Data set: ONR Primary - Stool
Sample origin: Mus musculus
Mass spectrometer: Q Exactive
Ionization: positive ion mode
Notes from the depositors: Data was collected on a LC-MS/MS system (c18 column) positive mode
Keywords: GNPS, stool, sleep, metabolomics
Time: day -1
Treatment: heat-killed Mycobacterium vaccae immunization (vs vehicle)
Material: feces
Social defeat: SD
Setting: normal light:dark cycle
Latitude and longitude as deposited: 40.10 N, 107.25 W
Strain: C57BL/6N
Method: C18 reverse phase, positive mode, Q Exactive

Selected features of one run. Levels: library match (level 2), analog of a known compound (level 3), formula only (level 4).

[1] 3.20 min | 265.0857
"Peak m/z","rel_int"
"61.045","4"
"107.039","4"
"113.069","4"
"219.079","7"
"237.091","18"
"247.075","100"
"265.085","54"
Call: Ion formula C17H13O3+; adduct and structure open. Confidence 1.00.

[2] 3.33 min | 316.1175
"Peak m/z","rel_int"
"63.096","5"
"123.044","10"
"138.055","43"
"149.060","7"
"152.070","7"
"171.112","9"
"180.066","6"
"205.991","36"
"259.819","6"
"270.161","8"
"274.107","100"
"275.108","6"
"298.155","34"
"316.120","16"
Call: Ion C17H18NO5+, likely [M+H]+ of C17H17NO5; structure open. Confidence 0.91.

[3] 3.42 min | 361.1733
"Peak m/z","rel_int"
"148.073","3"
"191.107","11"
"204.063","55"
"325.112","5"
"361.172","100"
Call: Ion formula C17H26N2NaO5+; adduct and structure open. Confidence 0.90.

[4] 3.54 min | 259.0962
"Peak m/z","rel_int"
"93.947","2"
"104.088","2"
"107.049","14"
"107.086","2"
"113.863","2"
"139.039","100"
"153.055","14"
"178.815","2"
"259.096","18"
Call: Ion C15H15O4+, likely [M+H]+ of C15H14O4; structure open. Confidence 0.90.
Candidates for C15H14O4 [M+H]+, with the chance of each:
  Apigeniflavan, Oc1ccc(C2CCc3c(O)cc(O)cc3O2)cc1 (0.13)
  5'-Hydroxyequol, Oc1ccc(C2COc3cc(O)cc(O)c3C2)cc1 (0.11)
  something else (0.76)

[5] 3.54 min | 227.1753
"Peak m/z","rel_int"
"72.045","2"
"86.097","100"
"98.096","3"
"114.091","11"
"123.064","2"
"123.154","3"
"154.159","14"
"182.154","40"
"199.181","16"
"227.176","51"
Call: Ion formula C12H23N2O2+; adduct and structure open. Likely class: Carboxylic acids and derivatives. Confidence 1.00.

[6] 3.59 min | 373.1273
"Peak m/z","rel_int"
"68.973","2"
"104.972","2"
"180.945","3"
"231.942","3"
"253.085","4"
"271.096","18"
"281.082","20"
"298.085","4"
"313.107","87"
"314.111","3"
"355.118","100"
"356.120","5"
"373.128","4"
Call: Ion C20H21O7+, likely [M+H]+ of C20H20O7; structure open. Confidence 0.88.

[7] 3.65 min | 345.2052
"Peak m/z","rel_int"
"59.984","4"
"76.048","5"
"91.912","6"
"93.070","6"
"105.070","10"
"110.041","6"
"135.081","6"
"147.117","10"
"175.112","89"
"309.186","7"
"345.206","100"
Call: Ion formula C21H29O4+; adduct and structure open. Confidence 1.00.
Candidates, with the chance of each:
  Chaetopenoid D, CCC(C=CC=CC(=O)OC1C=CC2=CC(O)C(O)CC2(C)C1C)CO as [M+H-H2O]+ (0.06)
  CC12CC(=O)C3C(CCC4CC(O)CCC43C)C1CC1OC(=O)C=C12 as [M+H]+ (0.04)
  something else (0.90)

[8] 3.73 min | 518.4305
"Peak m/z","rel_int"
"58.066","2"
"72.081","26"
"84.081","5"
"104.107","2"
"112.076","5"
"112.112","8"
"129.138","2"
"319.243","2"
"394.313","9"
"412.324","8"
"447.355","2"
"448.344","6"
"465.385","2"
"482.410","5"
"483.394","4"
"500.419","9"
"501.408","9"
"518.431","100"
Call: Ion formula C31H56N3O3+; adduct and structure open. Likely class: Steroids and steroid derivatives. Confidence 0.99.

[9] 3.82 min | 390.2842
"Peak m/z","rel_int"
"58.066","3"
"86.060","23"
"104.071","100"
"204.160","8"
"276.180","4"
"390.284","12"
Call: Best ion formula, uncertain: C20H40NO6+. Another ion of the same compound would help confirm this. Confidence 0.66.

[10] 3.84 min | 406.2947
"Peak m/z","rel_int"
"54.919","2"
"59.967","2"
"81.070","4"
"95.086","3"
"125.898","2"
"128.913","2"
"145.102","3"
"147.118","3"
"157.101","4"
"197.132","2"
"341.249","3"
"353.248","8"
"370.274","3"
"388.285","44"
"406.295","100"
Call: Ion C24H40NO4+, likely [M+H]+ of C24H39NO4; structure open. Confidence 0.85.
Candidates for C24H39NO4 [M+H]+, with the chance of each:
  CC(CCC(=O)O)C1CCC2C3NC(=O)CC4CC(O)CCC4(C)C3CCC12C (0.14)
  CC(CCC(=O)O)C1CCC2C3C(=NO)CC4CC(O)CCC4(C)C3CCC12C (0.10)
  CC(CCC(=O)O)C1CCC2C3CCC4CC(O)CCC4(C)C3CC(=O)NC12C (0.04)
  something else (0.72)

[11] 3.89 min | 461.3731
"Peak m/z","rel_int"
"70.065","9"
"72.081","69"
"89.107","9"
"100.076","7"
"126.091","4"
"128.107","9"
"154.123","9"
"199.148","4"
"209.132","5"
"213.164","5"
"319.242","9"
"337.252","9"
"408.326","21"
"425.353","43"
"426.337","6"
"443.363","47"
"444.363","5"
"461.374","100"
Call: Ion formula C28H49N2O3+; adduct and structure open. Likely class: Steroids and steroid derivatives. Confidence 1.00.

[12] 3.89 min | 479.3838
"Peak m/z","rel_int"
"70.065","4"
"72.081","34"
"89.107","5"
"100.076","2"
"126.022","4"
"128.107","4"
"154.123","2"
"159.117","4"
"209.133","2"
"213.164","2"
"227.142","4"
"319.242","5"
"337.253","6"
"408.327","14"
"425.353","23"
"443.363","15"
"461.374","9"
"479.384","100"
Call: C28H50N2O4, [M+H]+: Putrescine-CA or an isomer (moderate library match). CC(CCC(=O)NCCCCN)C1CCC2C3C(O)CC4CC(O)CCC4(C)C3CC(O)C12C

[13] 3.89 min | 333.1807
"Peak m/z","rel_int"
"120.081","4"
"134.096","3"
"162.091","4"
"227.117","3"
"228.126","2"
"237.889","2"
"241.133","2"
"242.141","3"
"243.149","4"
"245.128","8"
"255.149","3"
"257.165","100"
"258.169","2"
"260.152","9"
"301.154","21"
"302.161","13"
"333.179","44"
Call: Ion C18H25N2O4+, likely [M+H]+ of C18H24N2O4; structure open. Confidence 0.97.

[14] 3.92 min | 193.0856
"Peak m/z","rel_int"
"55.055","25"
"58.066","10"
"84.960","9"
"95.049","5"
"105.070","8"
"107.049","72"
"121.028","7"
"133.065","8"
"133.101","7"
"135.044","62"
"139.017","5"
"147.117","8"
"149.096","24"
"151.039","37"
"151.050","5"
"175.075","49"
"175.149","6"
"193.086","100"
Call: Ion formula C11H13O3+; adduct and structure open. Confidence 1.00.

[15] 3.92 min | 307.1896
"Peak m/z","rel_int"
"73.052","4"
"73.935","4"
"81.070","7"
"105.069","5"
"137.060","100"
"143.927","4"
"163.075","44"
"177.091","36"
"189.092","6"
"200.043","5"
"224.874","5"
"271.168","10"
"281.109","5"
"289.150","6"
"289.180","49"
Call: Ion formula C18H27O4+; adduct and structure open. Confidence 0.99.

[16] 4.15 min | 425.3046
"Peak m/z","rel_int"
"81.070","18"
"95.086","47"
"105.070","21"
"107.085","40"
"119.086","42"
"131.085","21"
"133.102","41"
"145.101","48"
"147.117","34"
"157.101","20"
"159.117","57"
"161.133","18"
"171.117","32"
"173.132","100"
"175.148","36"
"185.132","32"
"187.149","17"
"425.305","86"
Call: Ion formula C28H41O3+; adduct and structure open. Confidence 1.00.

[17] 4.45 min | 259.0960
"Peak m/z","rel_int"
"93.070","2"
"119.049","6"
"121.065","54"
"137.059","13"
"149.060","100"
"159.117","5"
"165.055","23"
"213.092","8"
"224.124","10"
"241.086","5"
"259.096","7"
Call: Ion formula C15H15O4+; adduct and structure open. Likely class: Stilbenes. Confidence 1.00.

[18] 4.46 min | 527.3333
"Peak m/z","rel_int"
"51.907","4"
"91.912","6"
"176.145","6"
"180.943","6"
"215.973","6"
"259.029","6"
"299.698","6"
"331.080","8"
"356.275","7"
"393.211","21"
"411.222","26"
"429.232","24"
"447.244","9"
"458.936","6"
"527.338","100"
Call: No confident match or formula.

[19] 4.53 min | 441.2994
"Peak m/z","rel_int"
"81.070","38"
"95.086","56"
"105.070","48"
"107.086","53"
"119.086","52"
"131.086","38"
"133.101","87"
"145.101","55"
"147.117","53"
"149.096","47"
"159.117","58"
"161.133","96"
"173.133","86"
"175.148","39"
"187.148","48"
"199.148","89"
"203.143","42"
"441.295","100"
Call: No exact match. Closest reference: Asiatic Acid, CC1CCC2(C(=O)O)CCC3(C)C(=CCC4C5(C)CC(O)C(O)C(C)(CO)C5CCC43C)C2C1C ([M+H-H2O]+ 471.3469), shifted by -30.0470 (-C2H6). (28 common, 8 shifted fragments) That gives C28H41O4+. The formula is firmer than the structure.

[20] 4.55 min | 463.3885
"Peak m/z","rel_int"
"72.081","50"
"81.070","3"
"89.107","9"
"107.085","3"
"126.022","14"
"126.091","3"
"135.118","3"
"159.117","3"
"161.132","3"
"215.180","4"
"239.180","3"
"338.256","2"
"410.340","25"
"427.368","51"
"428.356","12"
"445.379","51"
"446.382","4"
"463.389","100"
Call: Ion C28H51N2O3+, likely [M+H]+ of C28H50N2O3; structure open. Likely class: Steroids and steroid derivatives. Confidence 0.96.

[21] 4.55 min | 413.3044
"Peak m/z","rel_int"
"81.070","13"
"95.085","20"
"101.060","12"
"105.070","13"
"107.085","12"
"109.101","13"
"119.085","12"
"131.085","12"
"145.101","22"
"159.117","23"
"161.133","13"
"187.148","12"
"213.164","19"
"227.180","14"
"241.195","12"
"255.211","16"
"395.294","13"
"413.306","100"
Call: Ion formula C27H41O3+; adduct and structure open. Likely class: Steroids and steroid derivatives. Confidence 1.00.

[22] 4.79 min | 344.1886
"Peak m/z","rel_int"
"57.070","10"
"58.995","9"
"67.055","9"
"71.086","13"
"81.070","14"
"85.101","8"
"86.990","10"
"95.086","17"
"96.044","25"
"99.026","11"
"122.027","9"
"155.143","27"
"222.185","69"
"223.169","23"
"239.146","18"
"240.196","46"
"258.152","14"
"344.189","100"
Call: Ion C17H30NO4S+, likely [M+H]+ of C17H29NO4S; structure open. Likely class: Carboxylic acids and derivatives. Confidence 0.77.

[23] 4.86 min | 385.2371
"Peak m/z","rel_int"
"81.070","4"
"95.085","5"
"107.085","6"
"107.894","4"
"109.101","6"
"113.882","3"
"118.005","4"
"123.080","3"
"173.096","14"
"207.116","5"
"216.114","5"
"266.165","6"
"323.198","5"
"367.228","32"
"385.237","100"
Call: Ion formula C24H33O4+; adduct and structure open. Likely class: Steroids and steroid derivatives. Confidence 0.95.

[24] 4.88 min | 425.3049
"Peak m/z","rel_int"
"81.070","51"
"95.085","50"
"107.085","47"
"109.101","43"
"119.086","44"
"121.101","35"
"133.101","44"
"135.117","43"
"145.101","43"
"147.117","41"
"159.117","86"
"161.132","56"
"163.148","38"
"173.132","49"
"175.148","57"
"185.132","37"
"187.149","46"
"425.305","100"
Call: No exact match. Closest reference: enoxolone, CC1(C(=O)O)CCC2(C)CCC3(C)C(=CC(=O)C4C5(C)CCC(O)C(C)(C)C5CCC43C)C2C1 ([M+H-H2O]+ 453.3363), shifted by -28.0313 (-C2H4). (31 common, 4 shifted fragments) That gives C28H41O3+. Treat the relationship as a lead only.

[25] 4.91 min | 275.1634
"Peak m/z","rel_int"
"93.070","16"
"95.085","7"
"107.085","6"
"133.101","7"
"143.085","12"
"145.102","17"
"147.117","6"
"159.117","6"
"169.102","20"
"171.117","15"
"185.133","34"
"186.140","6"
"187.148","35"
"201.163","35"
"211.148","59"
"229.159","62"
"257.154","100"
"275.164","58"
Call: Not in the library, but it fragments like parthenolide (C=C1C(=O)OC2C1CCC(C)=CCCC1(C)OC21) offset by +26.0157 = +C2H2. 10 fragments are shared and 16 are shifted. Formula C17H22O3, [M+H]+. The link is tentative.

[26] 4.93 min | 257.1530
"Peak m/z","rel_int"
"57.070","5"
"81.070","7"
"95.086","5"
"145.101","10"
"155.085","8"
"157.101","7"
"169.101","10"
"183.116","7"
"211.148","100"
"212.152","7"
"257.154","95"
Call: Ion formula C17H21O2+; adduct and structure open. Confidence 0.98.

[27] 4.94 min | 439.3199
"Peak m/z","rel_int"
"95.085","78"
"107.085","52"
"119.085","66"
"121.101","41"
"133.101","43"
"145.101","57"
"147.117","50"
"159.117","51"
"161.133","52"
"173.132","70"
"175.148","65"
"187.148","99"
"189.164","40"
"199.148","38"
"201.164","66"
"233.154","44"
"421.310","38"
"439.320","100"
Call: Ion formula C29H43O3+; adduct and structure open. Confidence 1.00.

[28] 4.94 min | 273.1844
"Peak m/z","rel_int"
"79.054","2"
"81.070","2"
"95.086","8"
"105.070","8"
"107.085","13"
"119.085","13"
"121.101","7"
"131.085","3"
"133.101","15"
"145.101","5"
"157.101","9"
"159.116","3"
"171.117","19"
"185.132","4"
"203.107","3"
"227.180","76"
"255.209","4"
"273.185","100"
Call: Ion formula C18H25O2+; adduct and structure open. Confidence 1.00.

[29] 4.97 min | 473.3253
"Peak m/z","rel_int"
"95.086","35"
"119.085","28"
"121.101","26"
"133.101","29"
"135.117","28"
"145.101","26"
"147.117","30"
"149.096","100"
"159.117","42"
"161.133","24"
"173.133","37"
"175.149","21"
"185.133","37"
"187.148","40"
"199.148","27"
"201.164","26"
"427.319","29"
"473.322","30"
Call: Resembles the [M+H-H2O]+ spectrum of Asiatic Acid (CC1CCC2(C(=O)O)CCC3(C)C(=CCC4C5(C)CC(O)C(O)C(C)(CO)C5CCC43C)C2C1C, m/z 471.3469); the precursor differs by +O -CH2. 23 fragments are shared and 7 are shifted. Ion formula C29H45O5+. Treat the relationship as a lead only.
